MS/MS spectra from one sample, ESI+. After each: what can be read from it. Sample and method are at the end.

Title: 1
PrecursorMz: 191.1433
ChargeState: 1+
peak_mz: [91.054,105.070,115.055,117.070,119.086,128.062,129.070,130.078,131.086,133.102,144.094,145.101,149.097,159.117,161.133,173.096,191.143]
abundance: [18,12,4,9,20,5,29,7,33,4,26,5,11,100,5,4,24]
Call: The ion is C13H19O+. Likely class: Benzene and substituted derivatives. Observed at 17.0 min.
Peak formulas, by exact mass: 91.054 = C7H7+ | 105.070 = C8H9+ (loss of C5H10O) | 117.070 = C9H9+ (loss of C4H10O) | 119.086 = C9H11+ (loss of C4H8O) | 129.070 = C10H9+ (loss of C3H10O) | 131.086 = C10H11+ (loss of C3H8O) | 144.094 = C11H12+• | 145.101 = C11H13+ (loss of C2H6O) | 149.097 = C10H13O+ (loss of C3H6) | 159.117 = C12H15+ (loss of CH4O) | 161.133 = C12H17+ (loss of CH2O) | 191.143 = C13H19O+ precursor

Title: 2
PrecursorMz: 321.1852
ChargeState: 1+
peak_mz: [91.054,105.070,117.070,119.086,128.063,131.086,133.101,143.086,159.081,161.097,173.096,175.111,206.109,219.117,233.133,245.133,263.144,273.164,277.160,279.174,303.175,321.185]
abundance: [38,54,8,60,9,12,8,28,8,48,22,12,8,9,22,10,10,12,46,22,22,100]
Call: The ion is C22H25O2+. Observed at 17.2 min.
Peak formulas, by exact mass: 91.054 = C7H7+ | 105.070 = C8H9+ | 117.070 = C9H9+ | 119.086 = C9H11+ | 128.063 = C10H8+• | 131.086 = C10H11+ | 133.101 = C10H13+ | 143.086 = C11H11+ | 159.081 = C11H11O+ | 161.097 = C11H13O+ | 173.096 = C12H13O+ | 175.111 = C12H15O+ | 206.109 = C16H14+• | 219.117 = C17H15+ | 233.133 = C18H17+ (loss of C4H8O2) | 245.133 = C19H17+ (loss of C3H8O2) | 263.144 = C19H19O+ (loss of C3H6O) | 273.164 = C21H21+ (loss of CH4O2) | 277.160 = C20H21O+ (loss of C2H4O) | 303.175 = C22H23O+ (loss of H2O) | 321.185 = C22H25O2+ precursor

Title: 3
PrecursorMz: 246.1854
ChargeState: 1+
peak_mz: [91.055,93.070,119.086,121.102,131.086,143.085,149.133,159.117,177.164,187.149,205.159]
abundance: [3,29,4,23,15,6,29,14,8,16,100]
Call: The ion is C16H24NO+. Observed at 17.2 min.
Peak formulas, by exact mass: 93.070 = C7H9+ | 121.102 = C9H13+ | 131.086 = C10H11+ | 143.085 = C11H11+ | 149.133 = C11H17+ (loss of C5H7NO) | 159.117 = C12H15+ (loss of C4H9NO) | 177.164 = C13H21+ (loss of C3H3NO) | 187.149 = C14H19+ (loss of C2H5NO) | 205.159 = C14H21O+ (loss of C2H3N)

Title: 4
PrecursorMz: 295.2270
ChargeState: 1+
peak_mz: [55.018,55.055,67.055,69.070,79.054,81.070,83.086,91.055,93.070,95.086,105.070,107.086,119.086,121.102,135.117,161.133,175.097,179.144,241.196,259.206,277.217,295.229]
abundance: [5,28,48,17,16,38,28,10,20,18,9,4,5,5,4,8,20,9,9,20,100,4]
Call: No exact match. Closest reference: FA 18:2;O3 ([M+H-2H2O]+ 293.2111), shifted by +2.0157 (+H2). 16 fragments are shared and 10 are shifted. Ion formula C18H31O3+. The link is tentative. Observed at 16.8 min.
Peak formulas, by exact mass: 55.018 = C3H3O+ | 55.055 = C4H7+ | 67.055 = C5H7+ | 69.070 = C5H9+ | 79.054 = C6H7+ | 81.070 = C6H9+ | 83.086 = C6H11+ | 91.055 = C7H7+ | 93.070 = C7H9+ | 95.086 = C7H11+ | 105.070 = C8H9+ | 107.086 = C8H11+ | 119.086 = C9H11+ | 121.102 = C9H13+ | 135.117 = C10H15+ | 161.133 = C12H17+ | 241.196 = C18H25+ (loss of 3 H2O) | 259.206 = C18H27O+ (loss of 2 H2O) | 277.217 = C18H29O2+ (loss of H2O) | 295.229 = C18H31O3+ precursor

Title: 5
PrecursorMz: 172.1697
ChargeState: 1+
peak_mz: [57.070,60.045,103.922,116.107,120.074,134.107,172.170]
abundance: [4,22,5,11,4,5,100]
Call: Likely formula C10H21NO ([M+H]+, ion C10H22NO+). Observed at 17.1 min.
Peak formulas, by exact mass: 57.070 = C4H9+ | 60.045 = C2H6NO+ | 116.107 = C6H14NO+ (loss of C4H8) | 172.170 = C10H22NO+ precursor

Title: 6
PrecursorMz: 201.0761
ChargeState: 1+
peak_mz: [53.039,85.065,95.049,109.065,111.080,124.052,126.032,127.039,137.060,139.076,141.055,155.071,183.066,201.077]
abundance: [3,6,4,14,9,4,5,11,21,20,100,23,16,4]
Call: The ion is C9H13O5+. Observed at 16.4 min.
Peak formulas, by exact mass: 85.065 = C5H9O+ | 95.049 = C6H7O+ | 109.065 = C7H9O+ (loss of C2H4O4) | 111.080 = C7H11O+ (loss of C2H2O4) | 127.039 = C6H7O3+ (loss of C3H6O2) | 137.060 = C8H9O2+ (loss of CH2O2 + H2O) | 139.076 = C8H11O2+ (loss of CH2O3) | 141.055 = C7H9O3+ (loss of C2H4O2) | 155.071 = C8H11O3+ (loss of CH2O2) | 183.066 = C9H11O4+ (loss of H2O) | 201.077 = C9H13O5+ precursor

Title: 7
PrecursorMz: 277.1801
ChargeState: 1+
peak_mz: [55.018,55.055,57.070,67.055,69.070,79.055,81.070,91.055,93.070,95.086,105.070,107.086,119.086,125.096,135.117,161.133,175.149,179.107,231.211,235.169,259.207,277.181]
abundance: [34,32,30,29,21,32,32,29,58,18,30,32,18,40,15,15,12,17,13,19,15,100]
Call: The ion is C17H25O3+. Observed at 17.2 min.
Peak formulas, by exact mass: 55.018 = C3H3O+ | 55.055 = C4H7+ | 57.070 = C4H9+ | 67.055 = C5H7+ | 69.070 = C5H9+ | 79.055 = C6H7+ | 81.070 = C6H9+ | 91.055 = C7H7+ | 93.070 = C7H9+ | 95.086 = C7H11+ | 105.070 = C8H9+ | 107.086 = C8H11+ | 119.086 = C9H11+ | 125.096 = C8H13O+ | 135.117 = C10H15+ | 161.133 = C12H17+ | 175.149 = C13H19+ | 179.107 = C11H15O2+ (loss of C6H10O) | 235.169 = C15H23O2+ (loss of C2H2O) | 277.181 = C17H25O3+ precursor
Chance of each structure for C17H24O3 [M+H]+: 15% shogaol, CCCCCC=CC(=O)CCc1ccc(O)c(OC)c1 | 85% something else

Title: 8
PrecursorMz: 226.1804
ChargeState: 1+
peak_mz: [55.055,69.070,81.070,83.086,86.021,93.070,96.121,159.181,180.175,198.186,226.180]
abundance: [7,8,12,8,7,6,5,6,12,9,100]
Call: The ion is C13H24NO2+. Observed at 16.3 min.
Peak formulas, by exact mass: 55.055 = C4H7+ | 69.070 = C5H9+ | 81.070 = C6H9+ | 83.086 = C6H11+ | 93.070 = C7H9+ | 180.175 = C12H22N+ (loss of CH2O2) | 198.186 = C12H24NO+ (loss of CO) | 226.180 = C13H24NO2+ precursor

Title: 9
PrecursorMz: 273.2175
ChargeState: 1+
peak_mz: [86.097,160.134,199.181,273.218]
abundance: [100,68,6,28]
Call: Likely formula C14H28N2O3 ([M+H]+, ion C14H29N2O3+). Likely class: Carboxylic acids and derivatives. Observed at 15.1 min.
Peak formulas, by exact mass: 86.097 = C5H12N+ | 160.134 = C8H18NO2+ | 199.181 = C11H23N2O+ (loss of C3H6O2) | 273.218 = C14H29N2O3+ precursor

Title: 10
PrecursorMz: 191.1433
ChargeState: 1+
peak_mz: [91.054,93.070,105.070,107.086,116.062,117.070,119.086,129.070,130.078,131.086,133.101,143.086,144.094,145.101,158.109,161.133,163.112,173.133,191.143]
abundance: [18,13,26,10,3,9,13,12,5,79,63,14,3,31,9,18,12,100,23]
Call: The ion is C13H19O+. Observed at 16.6 min.
Peak formulas, by exact mass: 91.054 = C7H7+ | 93.070 = C7H9+ (loss of C6H10O) | 105.070 = C8H9+ (loss of C5H10O) | 107.086 = C8H11+ (loss of C5H8O) | 117.070 = C9H9+ (loss of C4H10O) | 119.086 = C9H11+ (loss of C4H8O) | 129.070 = C10H9+ (loss of C3H10O) | 131.086 = C10H11+ (loss of C3H8O) | 133.101 = C10H13+ (loss of C3H6O) | 143.086 = C11H11+ (loss of C2H8O) | 145.101 = C11H13+ (loss of C2H6O) | 161.133 = C12H17+ (loss of CH2O) | 163.112 = C11H15O+ (loss of C2H4) | 173.133 = C13H17+ (loss of H2O) | 191.143 = C13H19O+ precursor

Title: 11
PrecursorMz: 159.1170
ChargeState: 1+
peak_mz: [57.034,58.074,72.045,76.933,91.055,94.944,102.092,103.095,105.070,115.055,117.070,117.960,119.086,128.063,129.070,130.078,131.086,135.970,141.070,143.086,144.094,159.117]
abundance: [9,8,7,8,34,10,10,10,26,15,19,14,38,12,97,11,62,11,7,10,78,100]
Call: The ion is C12H15+. Observed at 17.1 min.
Peak formulas, by exact mass: 91.055 = C7H7+ (loss of C5H8) | 105.070 = C8H9+ (loss of C4H6) | 115.055 = C9H7+ (loss of C3H8) | 117.070 = C9H9+ (loss of C3H6) | 119.086 = C9H11+ (loss of C3H4) | 129.070 = C10H9+ (loss of C2H6) | 130.078 = C10H10+• | 131.086 = C10H11+ (loss of C2H4) | 143.086 = C11H11+ (loss of CH4) | 144.094 = C11H12+• | 159.117 = C12H15+ precursor

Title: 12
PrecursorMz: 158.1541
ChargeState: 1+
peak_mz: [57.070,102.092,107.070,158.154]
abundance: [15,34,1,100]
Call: Likely formula C9H19NO ([M+H]+, ion C9H20NO+). Observed at 17.1 min.
Peak formulas, by exact mass: 57.070 = C4H9+ | 102.092 = C5H12NO+ (loss of C4H8) | 158.154 = C9H20NO+ precursor
Chance of each structure for C9H19NO [M+H]+: 13% N-tert-butyl-2,2-dimethylpropanamide, CC(C)(C)NC(=O)C(C)(C)C | 87% something else

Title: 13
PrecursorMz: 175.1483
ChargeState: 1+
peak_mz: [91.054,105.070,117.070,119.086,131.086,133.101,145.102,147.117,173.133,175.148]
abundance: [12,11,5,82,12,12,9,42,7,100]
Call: The ion is C13H19+. Observed at 17.2 min.
Peak formulas, by exact mass: 91.054 = C7H7+ (loss of C6H12) | 105.070 = C8H9+ (loss of C5H10) | 117.070 = C9H9+ (loss of C4H10) | 119.086 = C9H11+ (loss of C4H8) | 131.086 = C10H11+ (loss of C3H8) | 133.101 = C10H13+ (loss of C3H6) | 145.102 = C11H13+ (loss of C2H6) | 147.117 = C11H15+ (loss of C2H4) | 175.148 = C13H19+ precursor

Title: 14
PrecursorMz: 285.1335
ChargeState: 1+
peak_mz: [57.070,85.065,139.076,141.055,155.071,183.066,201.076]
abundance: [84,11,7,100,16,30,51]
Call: Likely formula C14H20O6 ([M+H]+, ion C14H21O6+). Observed at 16.4 min.
Peak formulas, by exact mass: 57.070 = C4H9+ | 85.065 = C5H9O+ | 139.076 = C8H11O2+ | 141.055 = C7H9O3+ | 155.071 = C8H11O3+ | 183.066 = C9H11O4+ | 201.076 = C9H13O5+ (loss of C5H8O)
Chance of each structure for C14H20O6 [M+H]+: 38% Phomaligol A, CCC(C)C(=O)OC1(C)C(=O)C=C(OC)C(C)(O)C1=O | 62% something else

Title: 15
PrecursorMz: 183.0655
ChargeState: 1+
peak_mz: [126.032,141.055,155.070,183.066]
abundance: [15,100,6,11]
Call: The ion is C9H11O4+. Observed at 16.4 min.
Peak formulas, by exact mass: 126.032 = C6H6O3+• | 141.055 = C7H9O3+ (loss of C2H2O) | 155.070 = C8H11O3+ (loss of CO) | 183.066 = C9H11O4+ precursor

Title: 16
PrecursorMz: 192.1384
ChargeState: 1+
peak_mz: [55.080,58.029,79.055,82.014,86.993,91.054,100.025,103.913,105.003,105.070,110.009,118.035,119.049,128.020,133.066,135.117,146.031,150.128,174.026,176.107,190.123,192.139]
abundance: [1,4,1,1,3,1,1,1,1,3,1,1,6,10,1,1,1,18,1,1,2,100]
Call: Likely formula C12H17NO ([M+H]+, ion C12H18NO+). Observed at 16.8 min.
Peak formulas, by exact mass: 58.029 = C2H4NO+ | 79.055 = C6H7+ | 91.054 = C7H7+ | 105.070 = C8H9+ (loss of C4H9NO) | 119.049 = C8H7O+ (loss of C4H11N) | 133.066 = C9H9O+ (loss of C3H9N) | 135.117 = C10H15+ (loss of C2H3NO) | 150.128 = C10H16N+ (loss of C2H2O) | 176.107 = C11H14NO+ (loss of CH4) | 192.139 = C12H18NO+ precursor
Chance of each structure for C12H17NO [M+H]+: 6% 3-methyl-3-azatetracyclo[5.4.1.02,6.08,11]dodecan-4-one, CN1C(=O)CC2C3CC(C4CCC34)C21 | 4% N-(2,6-Diethylphenyl)acetamide, CCc1cccc(CC)c1NC(C)=O | 3% DEET, CCN(CC)C(=O)c1cccc(C)c1 | 87% something else

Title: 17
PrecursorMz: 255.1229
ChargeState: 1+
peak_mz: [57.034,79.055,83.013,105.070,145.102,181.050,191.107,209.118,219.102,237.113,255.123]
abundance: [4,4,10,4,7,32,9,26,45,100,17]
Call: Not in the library, but it fragments like Divaric acid (CCCc1cc(O)cc(O)c1C(=O)O) offset by +58.0419 = +C3H6O. (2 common, 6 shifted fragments) Ion C13H19O5+, neutral C13H18O5. The scaffold is a hypothesis. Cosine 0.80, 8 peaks. Observed at 17.3 min.
Peak formulas, by exact mass: 105.070 = C8H9+ | 191.107 = C12H15O2+ (loss of CH2O2 + H2O) | 209.118 = C12H17O3+ (loss of CH2O2) | 219.102 = C13H15O3+ (loss of 2 H2O) | 237.113 = C13H17O4+ (loss of H2O) | 255.123 = C13H19O5+ precursor

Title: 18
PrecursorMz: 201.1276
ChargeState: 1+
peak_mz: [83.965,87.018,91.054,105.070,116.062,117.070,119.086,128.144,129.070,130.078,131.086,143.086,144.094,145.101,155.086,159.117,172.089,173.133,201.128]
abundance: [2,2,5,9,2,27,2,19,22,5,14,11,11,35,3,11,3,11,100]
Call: The ion is C14H17O+. Observed at 16.9 min.
Peak formulas, by exact mass: 91.054 = C7H7+ | 105.070 = C8H9+ (loss of C6H8O) | 117.070 = C9H9+ (loss of C5H8O) | 119.086 = C9H11+ (loss of C5H6O) | 129.070 = C10H9+ (loss of C4H8O) | 130.078 = C10H10+• | 131.086 = C10H11+ (loss of C4H6O) | 143.086 = C11H11+ (loss of C3H6O) | 144.094 = C11H12+• | 145.101 = C11H13+ (loss of C3H4O) | 155.086 = C12H11+ (loss of C2H6O) | 159.117 = C12H15+ (loss of C2H2O) | 173.133 = C13H17+ (loss of CO) | 201.128 = C14H17O+ precursor

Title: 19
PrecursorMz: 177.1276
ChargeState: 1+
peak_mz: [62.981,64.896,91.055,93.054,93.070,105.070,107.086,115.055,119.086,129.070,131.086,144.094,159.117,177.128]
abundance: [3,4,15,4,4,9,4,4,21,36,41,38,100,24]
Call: The ion is C12H17O+. Observed at 17.1 min.
Peak formulas, by exact mass: 91.055 = C7H7+ (loss of C5H10O) | 93.070 = C7H9+ (loss of C5H8O) | 105.070 = C8H9+ (loss of C4H8O) | 107.086 = C8H11+ (loss of C4H6O) | 115.055 = C9H7+ (loss of C3H10O) | 119.086 = C9H11+ (loss of C3H6O) | 129.070 = C10H9+ (loss of C2H8O) | 131.086 = C10H11+ (loss of C2H6O) | 144.094 = C11H12+• | 159.117 = C12H15+ (loss of H2O) | 177.128 = C12H17O+ precursor

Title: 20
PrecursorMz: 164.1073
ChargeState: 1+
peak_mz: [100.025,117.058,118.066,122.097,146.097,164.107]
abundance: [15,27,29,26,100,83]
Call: Likely formula C10H13NO ([M+H]+, ion C10H14NO+). Observed at 17.0 min.
Peak formulas, by exact mass: 117.058 = C8H7N+• | 118.066 = C8H8N+ (loss of C2H6O) | 122.097 = C8H12N+ (loss of C2H2O) | 146.097 = C10H12N+ (loss of H2O) | 164.107 = C10H14NO+ precursor

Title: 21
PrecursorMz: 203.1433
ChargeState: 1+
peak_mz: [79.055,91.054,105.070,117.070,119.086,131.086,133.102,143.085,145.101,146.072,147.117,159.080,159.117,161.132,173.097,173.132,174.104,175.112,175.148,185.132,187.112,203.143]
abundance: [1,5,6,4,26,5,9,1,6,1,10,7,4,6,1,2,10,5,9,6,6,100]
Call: The ion is C14H19O+. Observed at 17.3 min.
Peak formulas, by exact mass: 79.055 = C6H7+ | 91.054 = C7H7+ | 105.070 = C8H9+ (loss of C6H10O) | 117.070 = C9H9+ (loss of C5H10O) | 119.086 = C9H11+ (loss of C5H8O) | 131.086 = C10H11+ (loss of C4H8O) | 133.102 = C10H13+ (loss of C4H6O) | 143.085 = C11H11+ (loss of C3H8O) | 145.101 = C11H13+ (loss of C3H6O) | 147.117 = C11H15+ (loss of C3H4O) | 159.080 = C11H11O+ (loss of C3H8) | 159.117 = C12H15+ (loss of C2H4O) | 161.132 = C12H17+ (loss of C2H2O) | 173.097 = C12H13O+ (loss of C2H6) | 173.132 = C13H17+ (loss of CH2O) | 174.104 = C12H14O+• | 175.112 = C12H15O+ (loss of C2H4) | 175.148 = C13H19+ (loss of CO) | 185.132 = C14H17+ (loss of H2O) | 187.112 = C13H15O+ (loss of CH4) | 203.143 = C14H19O+ precursor

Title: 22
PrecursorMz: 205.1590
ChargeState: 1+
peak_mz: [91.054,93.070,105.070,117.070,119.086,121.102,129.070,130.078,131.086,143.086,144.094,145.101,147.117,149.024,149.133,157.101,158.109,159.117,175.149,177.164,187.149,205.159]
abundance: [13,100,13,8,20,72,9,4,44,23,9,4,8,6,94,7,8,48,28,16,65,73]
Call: The ion is C14H21O+. Observed at 17.1 min.
Peak formulas, by exact mass: 91.054 = C7H7+ | 93.070 = C7H9+ | 105.070 = C8H9+ | 117.070 = C9H9+ (loss of C5H12O) | 119.086 = C9H11+ (loss of C5H10O) | 121.102 = C9H13+ (loss of C5H8O) | 131.086 = C10H11+ (loss of C4H10O) | 143.086 = C11H11+ (loss of C3H10O) | 147.117 = C11H15+ (loss of C3H6O) | 149.133 = C11H17+ (loss of C3H4O) | 157.101 = C12H13+ (loss of C2H8O) | 159.117 = C12H15+ (loss of C2H6O) | 175.149 = C13H19+ (loss of CH2O) | 177.164 = C13H21+ (loss of CO) | 187.149 = C14H19+ (loss of H2O) | 205.159 = C14H21O+ precursor

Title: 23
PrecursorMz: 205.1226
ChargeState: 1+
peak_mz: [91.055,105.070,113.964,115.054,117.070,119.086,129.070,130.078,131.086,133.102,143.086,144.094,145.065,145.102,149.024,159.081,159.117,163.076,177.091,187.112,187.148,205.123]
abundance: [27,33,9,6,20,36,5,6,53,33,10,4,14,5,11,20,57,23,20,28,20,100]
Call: The ion is C13H17O2+. Observed at 16.7 min.
Peak formulas, by exact mass: 91.055 = C7H7+ | 105.070 = C8H9+ | 115.054 = C9H7+ (loss of C4H10O2) | 117.070 = C9H9+ (loss of C4H8O2) | 119.086 = C9H11+ (loss of C4H6O2) | 129.070 = C10H9+ (loss of C3H8O2) | 130.078 = C10H10+• | 131.086 = C10H11+ (loss of C3H6O2) | 133.102 = C10H13+ (loss of C3H4O2) | 143.086 = C11H11+ (loss of C2H6O2) | 145.065 = C10H9O+ (loss of C3H8O) | 145.102 = C11H13+ (loss of C2H4O2) | 159.081 = C11H11O+ (loss of C2H6O) | 159.117 = C12H15+ (loss of CH2O2) | 163.076 = C10H11O2+ (loss of C3H6) | 177.091 = C11H13O2+ (loss of C2H4) | 187.112 = C13H15O+ (loss of H2O) | 205.123 = C13H17O2+ precursor

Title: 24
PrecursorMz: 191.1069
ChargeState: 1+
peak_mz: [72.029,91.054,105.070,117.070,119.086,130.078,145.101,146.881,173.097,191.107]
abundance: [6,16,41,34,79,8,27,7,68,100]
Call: Likely formula C12H14O2 ([M+H]+, ion C12H15O2+). Observed at 16.3 min.
Peak formulas, by exact mass: 91.054 = C7H7+ | 105.070 = C8H9+ (loss of C4H6O2) | 117.070 = C9H9+ (loss of C3H6O2) | 119.086 = C9H11+ (loss of C3H4O2) | 130.078 = C10H10+• | 145.101 = C11H13+ (loss of CH2O2) | 173.097 = C12H13O+ (loss of H2O) | 191.107 = C12H15O2+ precursor

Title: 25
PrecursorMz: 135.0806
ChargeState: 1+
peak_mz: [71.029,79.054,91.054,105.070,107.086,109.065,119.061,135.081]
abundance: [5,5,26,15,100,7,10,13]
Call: The ion is C9H11O+. Likely class: Benzene and substituted derivatives. Observed at 17.1 min.
Peak formulas, by exact mass: 79.054 = C6H7+ (loss of C3H4O) | 91.054 = C7H7+ (loss of C2H4O) | 105.070 = C8H9+ (loss of CH2O) | 107.086 = C8H11+ (loss of CO) | 109.065 = C7H9O+ (loss of C2H2) | 135.081 = C9H11O+ precursor

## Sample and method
Listed for the study as a whole: Eurotium cristatum, Cladosporium tenuissimum, Penicillium sp., Penicillium oxalicum
Sample metadata: method: Q Exactive; medium: tea-based medium; treatment: EGCG bioconversion by fungus
Project: 15 fungal isolates bioconversion EGCG
MassIVE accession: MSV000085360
